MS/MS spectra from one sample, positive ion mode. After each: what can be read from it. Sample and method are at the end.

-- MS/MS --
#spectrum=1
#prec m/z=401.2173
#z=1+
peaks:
[83.0494, 0.06] = C5H7O+
[84.0079, 0.03]
[101.0599, 0.38] = C5H9O2+
[111.0443, 0.62] = C6H7O2+
[129.0548, 0.76] = C6H9O3+
[147.0654, 0.45] = C6H11O4+
[183.1017, 0.38] = C10H15O3+
[201.1124, 1.00] = C10H17O4+
[255.1595, 0.06] = C14H23O4+
[284.2150, 0.03]
[329.1593, 0.04] = C16H25O7+ loss of C4H8O
[397.4583, 0.03]
[401.2208, 0.05] = C20H33O8+ precursor
-> Ion formula C20H33O8+; adduct and structure open. Class: Carboxylic acids and derivatives. Elutes at 8 s.

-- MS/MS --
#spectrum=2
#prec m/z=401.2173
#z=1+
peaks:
[75.0897, 0.02]
[83.0494, 0.09] = C5H7O+
[101.0599, 0.37] = C5H9O2+
[111.0442, 0.67] = C6H7O2+
[121.1498, 0.03]
[129.0548, 0.73] = C6H9O3+
[147.0655, 0.51] = C6H11O4+
[183.1019, 0.33] = C10H15O3+
[201.1124, 1.00] = C10H17O4+
[255.1584, 0.06] = C14H23O4+
[302.1400, 0.03]
[329.1589, 0.05] = C16H25O7+ loss of C4H8O
[401.2163, 0.07] = C20H33O8+ precursor
-> Ion formula C20H33O8+; adduct and structure open. Class: Carboxylic acids and derivatives. Elutes at 14 s.

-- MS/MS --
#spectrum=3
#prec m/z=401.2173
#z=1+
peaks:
[83.0494, 0.09] = C5H7O+
[101.0599, 0.37] = C5H9O2+
[111.0442, 0.58] = C6H7O2+
[129.0548, 0.71] = C6H9O3+
[147.0654, 0.47] = C6H11O4+
[153.0909, 0.02]
[183.1018, 0.34] = C10H15O3+
[201.1123, 1.00] = C10H17O4+
[255.1595, 0.06] = C14H23O4+
[292.1906, 0.03]
[329.1629, 0.05]
[401.2177, 0.07] = C20H33O8+ precursor
-> Ion formula C20H33O8+; adduct and structure open. Class: Carboxylic acids and derivatives. Elutes at 20 s.

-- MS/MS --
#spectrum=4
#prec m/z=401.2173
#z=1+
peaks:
[83.0494, 0.07] = C5H7O+
[97.1023, 0.02]
[101.0599, 0.34] = C5H9O2+
[111.0442, 0.62] = C6H7O2+
[129.0547, 0.75] = C6H9O3+
[147.0654, 0.40] = C6H11O4+
[183.1020, 0.27] = C10H15O3+
[201.1124, 1.00] = C10H17O4+
[203.2075, 0.03]
[255.1591, 0.06] = C14H23O4+
[329.1604, 0.04]
[401.2179, 0.08] = C20H33O8+ precursor
-> Ion formula C20H33O8+; adduct and structure open. Class: Carboxylic acids and derivatives. Elutes at 25 s.

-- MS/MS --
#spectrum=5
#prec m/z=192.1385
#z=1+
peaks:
[91.0543, 0.02]
[100.0758, 0.04] = C5H10NO+ loss of C7H8
[109.0649, 0.02]
[114.0552, 0.01]
[119.0493, 0.61] = C8H7O+ loss of C4H11N
[174.0916, 0.02]
[174.1127, 0.02]
[174.1280, 0.01]
[192.1385, 1.00] = C12H18NO+ precursor
-> Ion formula C12H18NO+; adduct and structure open. Class: Benzene and substituted derivatives. Elutes at 45 s.

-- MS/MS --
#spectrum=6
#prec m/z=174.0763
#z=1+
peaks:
[82.0290, 0.03]
[86.0602, 0.15] = C4H8NO+ loss of C3H4O3
[88.0759, 0.10] = C4H10NO+ loss of C3H2O3
[96.0445, 0.19] = C5H6NO+ loss of C2H6O3
[98.0602, 0.04]
[100.0394, 0.14] = C4H6NO2+ loss of C3H6O2
[114.0551, 0.25] = C5H8NO2+ loss of C2H4O2
[128.0707, 1.00] = C6H10NO2+ loss of CH2O2
[132.0656, 0.65] = C5H10NO3+ loss of C2H2O
[142.0500, 0.18] = C6H8NO3+ loss of CH4O
[156.0657, 0.28] = C7H10NO3+ loss of H2O
[174.0764, 0.13] = C7H12NO4+ precursor
-> C7H12NO4+; most likely C7H11NO4 as [M+H]+. No structure assigned. Class: Carboxylic acids and derivatives. Elutes at 49 s.

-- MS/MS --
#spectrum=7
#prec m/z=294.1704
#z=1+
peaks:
[83.0494, 0.02] = C5H7O+
[85.0286, 0.02] = C4H5O2+
[99.0442, 0.02] = C5H7O2+
[110.0604, 0.01] = C6H8NO+
[111.0447, 0.02] = C6H7O2+
[121.0285, 0.02] = C7H5O2+
[135.0443, 0.01] = C8H7O2+
[138.0548, 0.02] = C7H8NO2+
[170.0816, 0.02] = C8H12NO3+
[181.0497, 0.02] = C9H9O4+
[234.1128, 0.01] = C13H16NO3+ loss of C3H8O
[258.0974, 0.01]
[262.1283, 0.01]
[276.0894, 0.01]
[276.1236, 0.02]
[276.1614, 0.02]
[277.1177, 0.02]
[294.1707, 1.00] = C16H24NO4+ precursor
-> Ion formula C16H24NO4+; adduct and structure open. Elutes at 50 s.

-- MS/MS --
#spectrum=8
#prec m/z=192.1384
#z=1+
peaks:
[91.0543, 0.02]
[100.0758, 0.06] = C5H10NO+ loss of C7H8
[109.0650, 0.03]
[114.0551, 0.02]
[119.0493, 0.94] = C8H7O+ loss of C4H11N
[128.0707, 0.08]
[132.0656, 0.05]
[142.0501, 0.03]
[156.0656, 0.03]
[192.1384, 1.00] = C12H18NO+ precursor
-> Ion formula C12H18NO+; adduct and structure open. Class: Benzene and substituted derivatives. Elutes at 51 s.

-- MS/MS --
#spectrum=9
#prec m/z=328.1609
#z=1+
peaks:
[75.0444, 0.57] = C3H7O2+
[83.0494, 0.30] = C5H7O+
[85.0287, 0.72] = C4H5O2+
[87.0443, 1.00] = C4H7O2+
[97.0286, 0.72] = C5H5O2+
[99.0443, 0.34] = C5H7O2+
[101.0598, 0.38] = C5H9O2+
[111.0443, 0.47] = C6H7O2+
[115.0391, 0.36] = C5H7O3+
[127.0393, 0.32] = C6H7O3+
[129.0548, 0.45] = C6H9O3+
[131.0705, 0.34] = C6H11O3+
[147.0654, 0.19] = C6H11O4+
[155.0340, 0.15] = C7H7O4+
[169.0499, 0.22] = C8H9O4+
[211.0599, 0.15] = C10H11O5+
[225.0755, 0.16] = C11H13O5+
[310.0934, 0.18]
-> C12H26NO9+; most likely C12H22O9 as [M+NH4]+. No structure assigned. Class: Organooxygen compounds. Elutes at 56 s.

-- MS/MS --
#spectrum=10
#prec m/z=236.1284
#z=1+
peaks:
[91.0543, 0.01] = C7H7+
[111.0444, 0.02] = C6H7O2+
[126.0550, 0.02] = C6H8NO2+
[129.0547, 0.01] = C6H9O3+
[138.0550, 0.01] = C7H8NO2+ loss of C6H10O
[144.0660, 0.01] = C6H10NO3+ loss of C7H8
[147.0654, 0.01]
[159.0653, 0.02]
[176.1062, 0.02] = C11H14NO+ loss of C2H4O2
[186.0761, 0.01]
[190.0866, 0.01] = C11H12NO2+ loss of C2H6O
[190.1225, 0.02] = C12H16NO+ loss of CH2O2
[192.1012, 0.02] = C11H14NO2+ loss of C2H4O
[201.0754, 0.01]
[204.0864, 0.01]
[218.0830, 0.02]
[218.1182, 0.06] = C13H16NO2+ loss of H2O
[236.1283, 1.00] = C13H18NO3+ precursor
-> Ion formula C13H18NO3+; adduct and structure open. Elutes at 60 s.

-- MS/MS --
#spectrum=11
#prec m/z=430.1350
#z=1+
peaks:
[85.0286, 0.24] = C4H5O2+
[97.0285, 0.22] = C5H5O2+
[99.0442, 0.20] = C5H7O2+
[111.0440, 0.25] = C6H7O2+
[285.0764, 0.21] = C16H13O5+
[303.0865, 0.24] = C16H15O6+
[313.0711, 0.20] = C17H13O6+
[321.0957, 0.22]
[331.0819, 0.42] = C17H15O7+ loss of CH9NO4
[331.1190, 0.26]
[349.0934, 0.53]
[359.0747, 0.34]
[359.1091, 0.23]
[367.1044, 0.29]
[377.0877, 0.83] = C18H17O9+ loss of 2 H2O + NH3
[377.1320, 0.30] = C15H23NO10+•
[395.0979, 1.00] = C18H19O10+ loss of H2O + NH3
[413.1094, 0.59] = C18H21O11+ loss of NH3
-> Ion formula C18H24NO11+; adduct and structure open. Elutes at 61 s.

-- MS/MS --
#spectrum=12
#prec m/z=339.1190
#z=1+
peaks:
[110.0603, 0.07] = C6H8NO+
[159.0809, 0.07] = C11H11O+
[204.1028, 0.08] = C12H14NO2+
[232.0981, 0.09] = C13H14NO3+
[275.1021, 0.16] = C14H15N2O4+ loss of CH2O2 + H2O
[275.1370, 0.07]
[276.0891, 0.09]
[277.1187, 0.09] = C14H17N2O4+ loss of CH2O3
[279.0979, 0.08] = C13H15N2O5+ loss of C2H4O2
[293.1135, 0.19] = C14H17N2O5+ loss of CH2O2
[303.0959, 0.15]
[303.1330, 0.11]
[304.0839, 0.07]
[321.1088, 0.66] = C15H17N2O6+ loss of H2O
[321.1453, 0.26]
[322.0940, 0.18]
[322.1357, 0.12]
[339.1193, 1.00] = C15H19N2O7+ precursor
-> Ion formula C15H19N2O7+; adduct and structure open. Elutes at 62 s.

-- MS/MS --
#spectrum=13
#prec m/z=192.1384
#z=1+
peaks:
[91.0542, 0.02]
[100.0758, 0.05] = C5H10NO+ loss of C7H8
[109.0648, 0.02]
[119.0493, 0.79] = C8H7O+ loss of C4H11N
[192.1385, 1.00] = C12H18NO+ precursor
-> Ion formula C12H18NO+; adduct and structure open. Class: Benzene and substituted derivatives. Elutes at 63 s.

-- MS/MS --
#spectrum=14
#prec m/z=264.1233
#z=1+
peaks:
[98.0602, 0.01] = C5H8NO+
[101.0599, 0.01] = C5H9O2+
[110.0603, 0.01] = C6H8NO+
[111.0443, 0.01] = C6H7O2+
[144.0658, 0.13] = C6H10NO3+
[190.0708, 0.01]
[200.1072, 0.01] = C13H14NO+ loss of CH2O2 + H2O
[202.1230, 0.01] = C13H16NO+ loss of CH2O3
[204.1030, 0.01] = C12H14NO2+ loss of C2H4O2
[211.0972, 0.01] = C11H15O4+ loss of C3H3N
[214.1079, 0.01] = C10H16NO4+ loss of C4H2
[218.1173, 0.04] = C13H16NO2+ loss of CH2O2
[220.1337, 0.01] = C13H18NO2+ loss of CO2
[229.0710, 0.01]
[246.1126, 0.08] = C14H16NO3+ loss of H2O
[246.1536, 0.02]
[247.1127, 0.01]
[264.1239, 1.00] = C14H18NO4+ precursor
-> Ion formula C14H18NO4+; adduct and structure open. Elutes at 63 s.

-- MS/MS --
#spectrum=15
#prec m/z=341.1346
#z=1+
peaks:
[83.0494, 0.07] = C5H7O+
[111.0441, 0.09] = C6H7O2+
[124.0760, 0.08] = C7H10NO+
[138.0550, 0.06] = C7H8NO2+
[234.1133, 0.06] = C13H16NO3+
[277.1183, 0.11] = C14H17N2O4+ loss of CH2O2 + H2O
[278.1038, 0.08]
[279.1349, 0.07] = C14H19N2O4+ loss of CH2O3
[281.1144, 0.07] = C13H17N2O5+ loss of C2H4O2
[295.0930, 0.09] = C13H15N2O6+ loss of C2H6O
[295.1299, 0.08] = C14H19N2O5+ loss of CH2O2
[296.1151, 0.08]
[305.1129, 0.22] = C15H17N2O5+ loss of 2 H2O
[306.0997, 0.11]
[323.0878, 0.19]
[323.1245, 0.48] = C15H19N2O6+ loss of H2O
[324.1105, 0.22]
[341.1364, 1.00] = C15H21N2O7+ precursor
-> Ion formula C15H21N2O7+; adduct and structure open. Elutes at 67 s.

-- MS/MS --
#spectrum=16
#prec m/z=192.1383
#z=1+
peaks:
[91.0542, 0.02]
[100.0758, 0.05] = C5H10NO+ loss of C7H8
[109.0650, 0.03]
[119.0493, 0.85] = C8H7O+ loss of C4H11N
[192.1384, 1.00] = C12H18NO+ precursor
-> Ion formula C12H18NO+; adduct and structure open. Class: Benzene and substituted derivatives. Elutes at 69 s.

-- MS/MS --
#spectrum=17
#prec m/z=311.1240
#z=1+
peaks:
[86.0965, 0.05] = C5H12N+
[136.0759, 0.04] = C8H10NO+
[204.1024, 0.04] = C12H14NO2+
[231.1129, 0.04] = C13H15N2O2+ loss of CH4O4
[247.1078, 0.08] = C13H15N2O3+ loss of CH2O2 + H2O
[248.0914, 0.07] = C13H14NO4+ loss of CH5NO2
[249.1245, 0.06] = C13H17N2O3+ loss of CH2O3
[265.1189, 0.11] = C13H17N2O4+ loss of CH2O2
[266.1034, 0.04] = C13H16NO5+ loss of CH3NO
[267.1349, 0.04] = C13H19N2O4+ loss of CO2
[275.1030, 0.15] = C14H15N2O4+ loss of 2 H2O
[275.1370, 0.04]
[276.0876, 0.06] = C14H14NO5+ loss of H2O + NH3
[293.1138, 0.45] = C14H17N2O5+ loss of H2O
[293.1523, 0.10]
[294.0946, 0.08]
[294.1397, 0.04]
[311.1246, 1.00] = C14H19N2O6+ precursor
-> C14H19N2O6+; most likely C14H18N2O6 as [M+H]+. No structure assigned. Elutes at 70 s.

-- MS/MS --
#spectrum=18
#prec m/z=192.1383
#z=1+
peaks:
[100.0758, 0.05] = C5H10NO+ loss of C7H8
[109.0649, 0.02]
[119.0493, 0.88] = C8H7O+ loss of C4H11N
[192.1384, 1.00] = C12H18NO+ precursor
-> Ion formula C12H18NO+; adduct and structure open. Elutes at 75 s.

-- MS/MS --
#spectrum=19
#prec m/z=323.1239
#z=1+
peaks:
[95.0492, 0.03] = C6H7O+
[124.0758, 0.04] = C7H10NO+
[130.0864, 0.05] = C6H12NO2+
[132.0655, 0.05] = C5H10NO3+
[160.0609, 0.17] = C6H10NO4+
[216.1021, 0.03] = C13H14NO2+
[259.1067, 0.06]
[261.1235, 0.05] = C14H17N2O3+ loss of CH2O3
[277.1188, 0.11] = C14H17N2O4+ loss of CH2O2
[279.1338, 0.04] = C14H19N2O4+ loss of CO2
[287.1032, 0.08] = C15H15N2O4+ loss of 2 H2O
[288.0878, 0.04] = C15H14NO5+ loss of H2O + NH3
[291.0993, 0.06]
[305.0769, 0.04]
[305.1137, 0.33] = C15H17N2O5+ loss of H2O
[305.1503, 0.13]
[306.0972, 0.06] = C15H16NO6+ loss of NH3
[323.1245, 1.00] = C15H19N2O6+ precursor
-> Ion formula C15H19N2O6+; adduct and structure open. Elutes at 76 s.

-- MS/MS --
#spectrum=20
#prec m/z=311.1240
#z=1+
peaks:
[86.0967, 0.06] = C5H12N+
[136.0760, 0.04] = C8H10NO+
[161.0967, 0.04] = C11H13O+
[204.1023, 0.06] = C12H14NO2+
[220.0968, 0.04] = C12H14NO3+ loss of C2H5NO3
[247.1103, 0.08]
[248.0907, 0.07]
[249.1245, 0.07] = C13H17N2O3+ loss of CH2O3
[251.1030, 0.04] = C12H15N2O4+ loss of C2H4O2
[265.1190, 0.12] = C13H17N2O4+ loss of CH2O2
[266.1035, 0.05] = C13H16NO5+ loss of CH3NO
[275.1032, 0.17] = C14H15N2O4+ loss of 2 H2O
[276.0880, 0.04]
[293.1136, 0.47] = C14H17N2O5+ loss of H2O
[293.1514, 0.10]
[294.0990, 0.11]
[294.1375, 0.04]
[311.1245, 1.00] = C14H19N2O6+ precursor
-> C14H19N2O6+; most likely C14H18N2O6 as [M+H]+. No structure assigned. Elutes at 77 s.

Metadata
Source given for the study: environmental samples
Instrument: Q Exactive
Study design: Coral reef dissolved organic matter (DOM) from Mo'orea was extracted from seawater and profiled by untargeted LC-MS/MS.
Method: Q Exactive LC-MS/MS, PPL extract
Material: seawater DOM (PPL extract)
Setting: coral reef, Mo'orea
Dataset: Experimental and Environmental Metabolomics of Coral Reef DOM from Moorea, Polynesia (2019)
